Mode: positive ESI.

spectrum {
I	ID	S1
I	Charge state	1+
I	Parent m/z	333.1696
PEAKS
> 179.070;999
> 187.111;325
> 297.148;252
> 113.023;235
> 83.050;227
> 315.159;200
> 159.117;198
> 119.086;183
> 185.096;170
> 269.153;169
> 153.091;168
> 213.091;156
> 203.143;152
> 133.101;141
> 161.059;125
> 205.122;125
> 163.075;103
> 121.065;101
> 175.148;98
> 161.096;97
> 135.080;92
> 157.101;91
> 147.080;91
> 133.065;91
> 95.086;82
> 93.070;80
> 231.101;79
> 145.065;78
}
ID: Composition C19H25O5+; not identified further. Estimated probability 1.00. Eluted at 6.3 min.
Annotated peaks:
315.159 = C19H23O4+ (loss of H2O)
297.148 = C19H21O3+ (loss of 2 H2O)
269.153 = C18H21O2+ (loss of CH2O2 + H2O)
231.101 = C14H15O3+ (loss of C5H10O2)
213.091 = C14H13O2+ (loss of C5H12O3)
205.122 = C13H17O2+ (loss of C6H8O3)
203.143 = C14H19O+ (loss of C5H6O4)
187.111 = C13H15O+ (loss of C6H10O4)
185.096 = C13H13O+ (loss of C6H12O4)
179.070 = C10H11O3+ (loss of C9H14O2)
175.148 = C13H19+ (loss of C6H6O5)
163.075 = C10H11O2+ (loss of C9H14O3)
161.096 = C11H13O+ (loss of C8H12O4)
161.059 = C10H9O2+ (loss of C9H16O3)
159.117 = C12H15+ (loss of C7H10O5)
157.101 = C12H13+ (loss of C7H12O5)
153.091 = C9H13O2+ (loss of C10H12O3)
147.080 = C10H11O+ (loss of C9H14O4)
145.065 = C10H9O+ (loss of C9H16O4)
133.065 = C9H9O+
121.065 = C8H9O+
119.086 = C9H11+
113.023 = C5H5O3+
95.086 = C7H11+
93.070 = C7H9+
83.050 = C5H7O+

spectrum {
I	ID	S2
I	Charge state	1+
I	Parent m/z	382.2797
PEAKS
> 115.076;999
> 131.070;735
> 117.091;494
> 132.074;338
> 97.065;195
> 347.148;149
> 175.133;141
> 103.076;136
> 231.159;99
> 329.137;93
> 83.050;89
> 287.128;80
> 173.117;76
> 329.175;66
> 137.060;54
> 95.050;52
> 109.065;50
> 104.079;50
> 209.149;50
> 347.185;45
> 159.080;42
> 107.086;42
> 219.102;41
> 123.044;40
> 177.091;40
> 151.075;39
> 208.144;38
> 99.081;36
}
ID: Ion C18H40NO7+, likely [M+NH4]+ of C18H36O7; structure open. Estimated probability 0.96. Eluted at 6.4 min.
Annotated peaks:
175.133 = C9H19O3+
173.117 = C9H17O3+
159.080 = C11H11O+
137.060 = C8H9O2+
131.070 = C6H11O3+
123.044 = C7H7O2+
117.091 = C6H13O2+
115.076 = C6H11O2+
109.065 = C7H9O+
107.086 = C8H11+
103.076 = C5H11O2+
97.065 = C6H9O+
95.050 = C6H7O+
83.050 = C5H7O+

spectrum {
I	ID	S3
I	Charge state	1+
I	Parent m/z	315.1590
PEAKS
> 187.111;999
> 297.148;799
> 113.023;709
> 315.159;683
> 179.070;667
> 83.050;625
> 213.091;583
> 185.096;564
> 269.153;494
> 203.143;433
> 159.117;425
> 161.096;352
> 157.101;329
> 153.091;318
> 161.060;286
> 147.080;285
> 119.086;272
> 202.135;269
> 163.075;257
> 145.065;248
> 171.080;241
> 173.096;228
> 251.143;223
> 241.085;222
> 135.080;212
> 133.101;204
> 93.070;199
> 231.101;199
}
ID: Composition C19H23O4+; not identified further. Estimated probability 1.00. May be an in-source fragment of S1. Eluted at 6.3 min.
Annotated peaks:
315.159 = precursor
297.148 = C19H21O3+ (loss of H2O)
269.153 = C18H21O2+ (loss of CH2O2)
251.143 = C18H19O+ (loss of CH2O2 + H2O)
241.085 = C15H13O3+ (loss of C4H10O)
231.101 = C14H15O3+ (loss of C5H8O)
213.091 = C14H13O2+ (loss of C5H10O2)
203.143 = C14H19O+ (loss of C5H4O3)
202.135 = C14H18O+•
187.111 = C13H15O+ (loss of C6H8O3)
185.096 = C13H13O+ (loss of C6H10O3)
179.070 = C10H11O3+ (loss of C9H12O)
173.096 = C12H13O+ (loss of C7H10O3)
171.080 = C12H11O+ (loss of C7H12O3)
163.075 = C10H11O2+ (loss of C9H12O2)
161.096 = C11H13O+ (loss of C8H10O3)
161.060 = C10H9O2+ (loss of C9H14O2)
159.117 = C12H15+ (loss of C7H8O4)
157.101 = C12H13+ (loss of C7H10O4)
153.091 = C9H13O2+ (loss of C10H10O2)
147.080 = C10H11O+ (loss of C9H12O3)
145.065 = C10H9O+ (loss of C9H14O3)
119.086 = C9H11+ (loss of C10H12O4)
113.023 = C5H5O3+
93.070 = C7H9+
83.050 = C5H7O+

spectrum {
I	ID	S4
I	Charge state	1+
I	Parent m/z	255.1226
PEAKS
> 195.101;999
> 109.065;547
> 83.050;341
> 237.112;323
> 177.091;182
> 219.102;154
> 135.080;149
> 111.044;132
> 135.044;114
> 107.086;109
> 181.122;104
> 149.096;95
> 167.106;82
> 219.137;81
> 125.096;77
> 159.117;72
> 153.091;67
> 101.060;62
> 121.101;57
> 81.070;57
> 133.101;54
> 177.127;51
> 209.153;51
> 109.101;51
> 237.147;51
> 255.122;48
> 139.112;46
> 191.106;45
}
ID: Ion C13H19O5+, likely [M+H]+ of C13H18O5; structure open. Estimated probability 0.86. Eluted at 6.2 min.
Annotated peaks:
255.122 = precursor
237.112 = C13H17O4+ (loss of H2O)
219.102 = C13H15O3+ (loss of 2 H2O)
195.101 = C11H15O3+ (loss of C2H4O2)
191.106 = C12H15O2+ (loss of CH2O2 + H2O)
181.122 = C11H17O2+ (loss of C2H2O3)
177.127 = C12H17O+ (loss of CH2O4)
177.091 = C11H13O2+ (loss of C2H6O3)
167.106 = C10H15O2+ (loss of C3H4O3)
159.117 = C12H15+ (loss of CH4O5)
153.091 = C9H13O2+ (loss of C4H6O3)
139.112 = C9H15O+ (loss of C4H4O4)
135.044 = C8H7O2+ (loss of C5H12O3)
125.096 = C8H13O+ (loss of C5H6O4)
111.044 = C6H7O2+ (loss of C7H12O3)
109.101 = C8H13+ (loss of C5H6O5)
109.065 = C7H9O+ (loss of C6H10O4)
107.086 = C8H11+ (loss of C5H8O5)
101.060 = C5H9O2+ (loss of C8H10O3)
83.050 = C5H7O+ (loss of C8H12O4)
81.070 = C6H9+ (loss of C7H10O5)

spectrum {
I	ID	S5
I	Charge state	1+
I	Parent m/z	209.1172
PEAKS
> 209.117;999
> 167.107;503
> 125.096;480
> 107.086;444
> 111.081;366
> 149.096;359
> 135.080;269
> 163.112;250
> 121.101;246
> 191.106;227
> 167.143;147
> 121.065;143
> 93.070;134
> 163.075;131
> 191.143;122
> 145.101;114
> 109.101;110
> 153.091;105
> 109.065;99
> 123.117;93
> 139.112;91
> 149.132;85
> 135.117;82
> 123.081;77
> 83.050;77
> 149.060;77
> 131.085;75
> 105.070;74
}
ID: Composition C12H17O3+; not identified further. Estimated probability 1.00. Eluted at 6.3 min.
Annotated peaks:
209.117 = precursor
191.106 = C12H15O2+ (loss of H2O)
167.107 = C10H15O2+ (loss of C2H2O)
163.112 = C11H15O+ (loss of CH2O2)
163.075 = C10H11O2+ (loss of C2H6O)
153.091 = C9H13O2+ (loss of C3H4O)
149.060 = C9H9O2+ (loss of C3H8O)
139.112 = C9H15O+ (loss of C3H2O2)
135.117 = C10H15+ (loss of C2H2O3)
131.085 = C10H11+ (loss of C2H6O3)
125.096 = C8H13O+ (loss of C4H4O2)
123.117 = C9H15+ (loss of C3H2O3)
121.065 = C8H9O+ (loss of C4H8O2)
111.081 = C7H11O+ (loss of C5H6O2)
109.101 = C8H13+ (loss of C4H4O3)
109.065 = C7H9O+ (loss of C5H8O2)
107.086 = C8H11+ (loss of C4H6O3)
105.070 = C8H9+ (loss of C4H8O3)
93.070 = C7H9+ (loss of C5H8O3)
83.050 = C5H7O+ (loss of C7H10O2)

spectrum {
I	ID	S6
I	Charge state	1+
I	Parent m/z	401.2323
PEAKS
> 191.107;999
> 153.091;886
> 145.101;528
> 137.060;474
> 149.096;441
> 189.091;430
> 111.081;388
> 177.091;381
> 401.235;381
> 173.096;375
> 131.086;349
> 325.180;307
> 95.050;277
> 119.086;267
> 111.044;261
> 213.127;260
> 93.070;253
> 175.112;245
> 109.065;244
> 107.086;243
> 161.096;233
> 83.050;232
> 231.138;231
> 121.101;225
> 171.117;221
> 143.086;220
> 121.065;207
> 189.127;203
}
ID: Composition C24H33O5+; not identified further. Estimated probability 1.00. Eluted at 6.2 min.
Annotated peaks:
401.235 = precursor
325.180 = C21H25O3+ (loss of C3H8O2)
231.138 = C15H19O2+ (loss of C9H14O3)
213.127 = C15H17O+ (loss of C9H16O4)
191.107 = C12H15O2+
189.127 = C13H17O+
189.091 = C12H13O2+
177.091 = C11H13O2+
175.112 = C12H15O+
173.096 = C12H13O+
171.117 = C13H15+
161.096 = C11H13O+
153.091 = C9H13O2+
143.086 = C11H11+
137.060 = C8H9O2+
131.086 = C10H11+
121.065 = C8H9O+
119.086 = C9H11+
111.081 = C7H11O+
111.044 = C6H7O2+
109.065 = C7H9O+
107.086 = C8H11+
95.050 = C6H7O+
93.070 = C7H9+
83.050 = C5H7O+

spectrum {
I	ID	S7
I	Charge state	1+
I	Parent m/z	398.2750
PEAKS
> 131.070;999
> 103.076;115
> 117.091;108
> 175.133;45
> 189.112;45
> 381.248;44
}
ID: Ion C18H40NO8+, likely [M+NH4]+ of C18H36O8; structure open. Likely class: Organooxygen compounds. Estimated probability 0.97. Eluted at 6.3 min.
Annotated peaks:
381.248 = C18H37O8+ (loss of NH3)
189.112 = C9H17O4+
175.133 = C9H19O3+
131.070 = C6H11O3+
117.091 = C6H13O2+
103.076 = C5H11O2+
Chance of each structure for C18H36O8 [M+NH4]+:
CC(O)COC(C)COC(C)COC(C)COC(C)COC(C)C(=O)O (in silico): 14%
CC(O)COC(C)COC(C)COC(C)C(=O)OC(C)COC(C)CO: 5%
not listed: 81%

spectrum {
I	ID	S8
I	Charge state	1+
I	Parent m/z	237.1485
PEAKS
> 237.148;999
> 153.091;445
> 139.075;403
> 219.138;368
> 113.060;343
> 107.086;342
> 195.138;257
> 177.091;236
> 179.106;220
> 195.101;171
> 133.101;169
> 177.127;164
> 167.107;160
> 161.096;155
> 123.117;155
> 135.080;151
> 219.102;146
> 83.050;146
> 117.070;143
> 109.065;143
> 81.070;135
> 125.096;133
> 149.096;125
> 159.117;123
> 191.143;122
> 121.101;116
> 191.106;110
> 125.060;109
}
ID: Composition C14H21O3+; not identified further. Estimated probability 1.00. Eluted at 6.3 min.
Annotated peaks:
237.148 = precursor
219.138 = C14H19O2+ (loss of H2O)
195.138 = C12H19O2+ (loss of C2H2O)
195.101 = C11H15O3+ (loss of C3H6)
191.143 = C13H19O+ (loss of CH2O2)
191.106 = C12H15O2+ (loss of C2H6O)
179.106 = C11H15O2+ (loss of C3H6O)
177.127 = C12H17O+ (loss of C2H4O2)
177.091 = C11H13O2+ (loss of C3H8O)
167.107 = C10H15O2+ (loss of C4H6O)
161.096 = C11H13O+ (loss of C3H8O2)
159.117 = C12H15+ (loss of C2H6O3)
153.091 = C9H13O2+ (loss of C5H8O)
139.075 = C8H11O2+ (loss of C6H10O)
125.096 = C8H13O+ (loss of C6H8O2)
125.060 = C7H9O2+ (loss of C7H12O)
123.117 = C9H15+ (loss of C5H6O3)
117.070 = C9H9+ (loss of C5H12O3)
113.060 = C6H9O2+ (loss of C8H12O)
109.065 = C7H9O+ (loss of C7H12O2)
107.086 = C8H11+ (loss of C6H10O3)
83.050 = C5H7O+ (loss of C9H14O2)
81.070 = C6H9+ (loss of C8H12O3)

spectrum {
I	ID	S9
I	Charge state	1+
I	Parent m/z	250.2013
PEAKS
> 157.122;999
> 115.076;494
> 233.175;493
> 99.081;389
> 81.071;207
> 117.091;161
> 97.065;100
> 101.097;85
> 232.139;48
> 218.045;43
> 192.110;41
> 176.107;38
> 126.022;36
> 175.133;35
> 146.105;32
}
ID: Ion C12H28NO4+, likely [M+NH4]+ of C12H24O4; structure open. Estimated probability 0.96. Eluted at 6.3 min.
Annotated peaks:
233.175 = C12H25O4+ (loss of NH3)
157.122 = C9H17O2+ (loss of C3H11NO2)
117.091 = C6H13O2+ (loss of C6H15NO2)
115.076 = C6H11O2+ (loss of C6H17NO2)
101.097 = C6H13O+ (loss of C6H15NO3)
99.081 = C6H11O+ (loss of C6H17NO3)
97.065 = C6H9O+ (loss of C6H19NO3)
81.071 = C6H9+ (loss of C6H19NO4)

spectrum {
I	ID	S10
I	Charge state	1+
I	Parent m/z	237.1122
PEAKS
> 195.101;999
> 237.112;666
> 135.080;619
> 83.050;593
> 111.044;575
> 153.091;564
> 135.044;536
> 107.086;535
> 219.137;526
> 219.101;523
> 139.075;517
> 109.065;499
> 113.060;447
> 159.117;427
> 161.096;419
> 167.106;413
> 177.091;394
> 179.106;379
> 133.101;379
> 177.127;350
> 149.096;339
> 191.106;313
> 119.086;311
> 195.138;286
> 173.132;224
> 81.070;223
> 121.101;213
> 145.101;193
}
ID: Composition C13H17O4+; not identified further. Estimated probability 0.99. May be an in-source fragment of S4. Eluted at 6.2 min.
Annotated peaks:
237.112 = precursor
219.101 = C13H15O3+ (loss of H2O)
195.101 = C11H15O3+ (loss of C2H2O)
191.106 = C12H15O2+ (loss of CH2O2)
179.106 = C11H15O2+ (loss of C2H2O2)
177.091 = C11H13O2+ (loss of C2H4O2)
167.106 = C10H15O2+ (loss of C3H2O2)
161.096 = C11H13O+ (loss of C2H4O3)
159.117 = C12H15+ (loss of CH2O4)
153.091 = C9H13O2+ (loss of C4H4O2)
139.075 = C8H11O2+ (loss of C5H6O2)
135.044 = C8H7O2+ (loss of C5H10O2)
119.086 = C9H11+ (loss of C4H6O4)
113.060 = C6H9O2+ (loss of C7H8O2)
111.044 = C6H7O2+ (loss of C7H10O2)
109.065 = C7H9O+ (loss of C6H8O3)
107.086 = C8H11+ (loss of C5H6O4)
83.050 = C5H7O+ (loss of C8H10O3)
81.070 = C6H9+ (loss of C7H8O4)

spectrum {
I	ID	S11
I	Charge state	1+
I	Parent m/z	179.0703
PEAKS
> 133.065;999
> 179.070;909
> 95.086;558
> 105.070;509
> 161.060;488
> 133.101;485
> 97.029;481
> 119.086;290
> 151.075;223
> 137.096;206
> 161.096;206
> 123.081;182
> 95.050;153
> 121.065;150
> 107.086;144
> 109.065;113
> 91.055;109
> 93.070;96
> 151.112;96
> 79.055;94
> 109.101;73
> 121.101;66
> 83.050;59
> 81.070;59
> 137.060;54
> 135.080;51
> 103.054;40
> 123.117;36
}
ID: Composition C10H11O3+; not identified further. Estimated probability 1.00. Eluted at 6.4 min.
Annotated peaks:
179.070 = precursor
161.060 = C10H9O2+ (loss of H2O)
151.075 = C9H11O2+ (loss of CO)
137.060 = C8H9O2+ (loss of C2H2O)
133.065 = C9H9O+ (loss of CH2O2)
121.065 = C8H9O+ (loss of C2H2O2)
109.065 = C7H9O+ (loss of C3H2O2)
107.086 = C8H11+ (loss of C2O3)
105.070 = C8H9+ (loss of C2H2O3)
103.054 = C8H7+ (loss of C2H4O3)
97.029 = C5H5O2+ (loss of C5H6O)
95.086 = C7H11+ (loss of C3O3)
95.050 = C6H7O+ (loss of C4H4O2)
93.070 = C7H9+ (loss of C3H2O3)
91.055 = C7H7+ (loss of C3H4O3)
83.050 = C5H7O+ (loss of C5H4O2)
81.070 = C6H9+ (loss of C4H2O3)
79.055 = C6H7+ (loss of C4H4O3)

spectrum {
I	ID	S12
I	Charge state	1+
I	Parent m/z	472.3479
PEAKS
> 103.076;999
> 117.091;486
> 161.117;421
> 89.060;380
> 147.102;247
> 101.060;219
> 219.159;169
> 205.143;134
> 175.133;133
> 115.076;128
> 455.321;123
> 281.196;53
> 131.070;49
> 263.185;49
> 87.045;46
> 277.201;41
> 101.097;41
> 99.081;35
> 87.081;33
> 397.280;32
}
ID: Ion C22H50NO9+, likely [M+NH4]+ of C22H46O9; structure open. Likely class: Organooxygen compounds. Estimated probability 0.94. Eluted at 6.4 min.
Annotated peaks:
455.321 = C22H47O9+ (loss of NH3)
281.196 = C13H29O6+ (loss of C9H21NO3)
219.159 = C11H23O4+
205.143 = C10H21O4+
175.133 = C9H19O3+
161.117 = C8H17O3+
147.102 = C7H15O3+
131.070 = C6H11O3+
117.091 = C6H13O2+
115.076 = C6H11O2+
103.076 = C5H11O2+
101.097 = C6H13O+
101.060 = C5H9O2+
89.060 = C4H9O2+
87.045 = C4H7O2+

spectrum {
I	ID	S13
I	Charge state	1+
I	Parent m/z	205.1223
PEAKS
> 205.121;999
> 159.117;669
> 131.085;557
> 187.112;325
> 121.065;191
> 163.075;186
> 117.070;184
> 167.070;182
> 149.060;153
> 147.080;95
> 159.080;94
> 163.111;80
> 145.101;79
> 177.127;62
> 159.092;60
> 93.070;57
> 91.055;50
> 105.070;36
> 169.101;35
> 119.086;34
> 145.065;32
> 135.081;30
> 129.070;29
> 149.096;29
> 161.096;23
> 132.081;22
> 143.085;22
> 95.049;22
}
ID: Composition C13H17O2+; not identified further. Estimated probability 1.00. Eluted at 6.4 min.
Annotated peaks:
205.121 = precursor
187.112 = C13H15O+ (loss of H2O)
177.127 = C12H17O+ (loss of CO)
169.101 = C13H13+ (loss of 2 H2O)
163.111 = C11H15O+ (loss of C2H2O)
163.075 = C10H11O2+ (loss of C3H6)
159.117 = C12H15+ (loss of CH2O2)
159.080 = C11H11O+ (loss of C2H6O)
149.060 = C9H9O2+ (loss of C4H8)
147.080 = C10H11O+ (loss of C3H6O)
145.065 = C10H9O+ (loss of C3H8O)
131.085 = C10H11+ (loss of C3H6O2)
129.070 = C10H9+ (loss of C3H8O2)
121.065 = C8H9O+ (loss of C5H8O)
119.086 = C9H11+ (loss of C4H6O2)
117.070 = C9H9+ (loss of C4H8O2)
105.070 = C8H9+ (loss of C5H8O2)
93.070 = C7H9+ (loss of C6H8O2)
91.055 = C7H7+ (loss of C6H10O2)

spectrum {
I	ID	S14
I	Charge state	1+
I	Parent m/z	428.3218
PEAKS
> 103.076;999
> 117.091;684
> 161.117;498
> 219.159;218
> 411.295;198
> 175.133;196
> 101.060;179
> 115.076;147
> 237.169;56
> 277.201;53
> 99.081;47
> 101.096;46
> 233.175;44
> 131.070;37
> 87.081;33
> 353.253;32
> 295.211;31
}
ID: Ion C20H46NO8+, likely [M+NH4]+ of C20H42O8; structure open. Likely class: Glycerolipids. Estimated probability 0.99. Eluted at 6.4 min.
Annotated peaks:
411.295 = C20H43O8+ (loss of NH3)
237.169 = C11H25O5+ (loss of C9H21NO3)
233.175 = C12H25O4+ (loss of C8H21NO4)
219.159 = C11H23O4+
175.133 = C9H19O3+
161.117 = C8H17O3+
117.091 = C6H13O2+
115.076 = C6H11O2+
103.076 = C5H11O2+
101.096 = C6H13O+
101.060 = C5H9O2+
99.081 = C6H11O+

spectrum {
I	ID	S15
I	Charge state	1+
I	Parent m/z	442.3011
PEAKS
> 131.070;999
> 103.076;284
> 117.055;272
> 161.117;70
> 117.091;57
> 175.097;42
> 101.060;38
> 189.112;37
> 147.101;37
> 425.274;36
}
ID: Ion C20H44NO9+, likely [M+NH4]+ of C20H40O9; structure open. Estimated probability 0.93. Eluted at 6.4 min.
Annotated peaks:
175.097 = C8H15O4+
161.117 = C8H17O3+
131.070 = C6H11O3+
117.091 = C6H13O2+
117.055 = C5H9O3+
103.076 = C5H11O2+

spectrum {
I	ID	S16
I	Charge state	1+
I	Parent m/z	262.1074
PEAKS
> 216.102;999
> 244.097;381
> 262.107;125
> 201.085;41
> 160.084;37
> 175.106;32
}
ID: Ion C14H16NO4+, likely [M+H]+ of C14H15NO4; structure open. Estimated probability 0.99. Eluted at 6.3 min.
Annotated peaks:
262.107 = precursor
244.097 = C14H14NO3+ (loss of H2O)
216.102 = C13H14NO2+ (loss of CH2O2)
Chance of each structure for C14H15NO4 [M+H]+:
2-[7-(dimethylamino)-4-methyl-2-oxochromen-3-yl]acetic acid, Cc1c(CC(=O)O)c(=O)oc2cc(N(C)C)ccc12: 29%
2-(7-methoxy-1,4-dimethyl-2-oxoquinolin-3-yl)acetic acid, COc1ccc2c(C)c(CC(=O)O)c(=O)n(C)c2c1: 6%
2-(6-methoxy-1,4-dimethyl-2-oxoquinolin-3-yl)acetic acid, COc1ccc2c(c1)c(C)c(CC(=O)O)c(=O)n2C: 4%
not listed: 61%

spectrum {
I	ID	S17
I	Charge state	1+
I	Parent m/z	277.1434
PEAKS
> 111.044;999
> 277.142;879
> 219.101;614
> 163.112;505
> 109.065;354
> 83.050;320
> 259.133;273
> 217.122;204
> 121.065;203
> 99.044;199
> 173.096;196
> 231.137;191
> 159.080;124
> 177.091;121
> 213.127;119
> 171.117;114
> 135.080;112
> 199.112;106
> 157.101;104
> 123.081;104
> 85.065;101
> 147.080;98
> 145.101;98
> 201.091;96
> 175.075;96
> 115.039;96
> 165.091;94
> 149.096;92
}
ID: Composition C16H21O4+; not identified further. Estimated probability 0.99. Eluted at 6.2 min.
Annotated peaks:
277.142 = precursor
259.133 = C16H19O3+ (loss of H2O)
231.137 = C15H19O2+ (loss of CH2O2)
217.122 = C14H17O2+ (loss of C2H4O2)
213.127 = C15H17O+ (loss of CH2O2 + H2O)
201.091 = C13H13O2+ (loss of C3H8O2)
199.112 = C14H15O+ (loss of C2H6O3)
177.091 = C11H13O2+ (loss of C5H8O2)
175.075 = C11H11O2+ (loss of C5H10O2)
173.096 = C12H13O+ (loss of C4H8O3)
171.117 = C13H15+ (loss of C3H6O4)
165.091 = C10H13O2+ (loss of C6H8O2)
163.112 = C11H15O+ (loss of C5H6O3)
159.080 = C11H11O+ (loss of C5H10O3)
157.101 = C12H13+ (loss of C4H8O4)
147.080 = C10H11O+ (loss of C6H10O3)
121.065 = C8H9O+ (loss of C8H12O3)
115.039 = C5H7O3+ (loss of C11H14O)
111.044 = C6H7O2+ (loss of C10H14O2)
109.065 = C7H9O+ (loss of C9H12O3)
99.044 = C5H7O2+ (loss of C11H14O2)
85.065 = C5H9O+ (loss of C11H12O3)
83.050 = C5H7O+ (loss of C11H14O3)

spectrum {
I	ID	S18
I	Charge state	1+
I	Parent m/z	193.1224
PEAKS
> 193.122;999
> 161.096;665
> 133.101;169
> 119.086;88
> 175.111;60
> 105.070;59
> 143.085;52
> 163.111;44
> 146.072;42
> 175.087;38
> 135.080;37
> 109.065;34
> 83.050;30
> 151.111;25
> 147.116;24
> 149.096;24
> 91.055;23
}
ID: Composition C12H17O2+; not identified further. Estimated probability 1.00. Eluted at 6.4 min.
Annotated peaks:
193.122 = precursor
175.111 = C12H15O+ (loss of H2O)
163.111 = C11H15O+ (loss of CH2O)
161.096 = C11H13O+ (loss of CH4O)
143.085 = C11H11+ (loss of CH6O2)
119.086 = C9H11+ (loss of C3H6O2)
109.065 = C7H9O+ (loss of C5H8O)
105.070 = C8H9+ (loss of C4H8O2)
83.050 = C5H7O+ (loss of C7H10O)

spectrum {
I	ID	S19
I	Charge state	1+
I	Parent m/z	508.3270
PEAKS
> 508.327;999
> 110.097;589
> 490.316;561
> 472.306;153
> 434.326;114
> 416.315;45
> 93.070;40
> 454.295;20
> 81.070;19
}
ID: Composition C28H46NO7+; not identified further. Estimated probability 1.00. Eluted at 6.4 min.
Annotated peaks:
508.327 = precursor
490.316 = C28H44NO6+ (loss of H2O)
472.306 = C28H42NO5+ (loss of 2 H2O)
434.326 = C26H44NO4+ (loss of C2H2O3)
416.315 = C26H42NO3+ (loss of C2H4O4)
110.097 = C7H12N+
93.070 = C7H9+

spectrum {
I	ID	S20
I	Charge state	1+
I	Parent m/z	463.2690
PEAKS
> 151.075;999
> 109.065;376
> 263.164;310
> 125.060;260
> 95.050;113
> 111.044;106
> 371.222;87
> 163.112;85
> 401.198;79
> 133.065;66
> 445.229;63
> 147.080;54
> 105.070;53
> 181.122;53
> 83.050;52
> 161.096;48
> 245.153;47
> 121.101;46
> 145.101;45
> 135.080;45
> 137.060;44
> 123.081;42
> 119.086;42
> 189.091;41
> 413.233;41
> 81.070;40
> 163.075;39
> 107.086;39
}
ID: Composition C26H39O7+; not identified further. Estimated probability 0.96. Eluted at 6.3 min.
Annotated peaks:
413.233 = C25H33O5+ (loss of CH6O2)
371.222 = C23H31O4+ (loss of C3H8O3)
263.164 = C16H23O3+
245.153 = C16H21O2+
189.091 = C12H13O2+
181.122 = C11H17O2+
163.112 = C11H15O+
161.096 = C11H13O+
151.075 = C9H11O2+
147.080 = C10H11O+
137.060 = C8H9O2+
133.065 = C9H9O+
125.060 = C7H9O2+
119.086 = C9H11+
111.044 = C6H7O2+
109.065 = C7H9O+
105.070 = C8H9+
95.050 = C6H7O+
83.050 = C5H7O+

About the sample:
Organism listed for the study: Bacillariophyta
MS platform: Q Exactive
Preparation in this study: Culture extracts concentrated by PPL solid-phase extraction; analysed on a Q Exactive LC-MS.
Run details: extract: PPL solid-phase extraction
Data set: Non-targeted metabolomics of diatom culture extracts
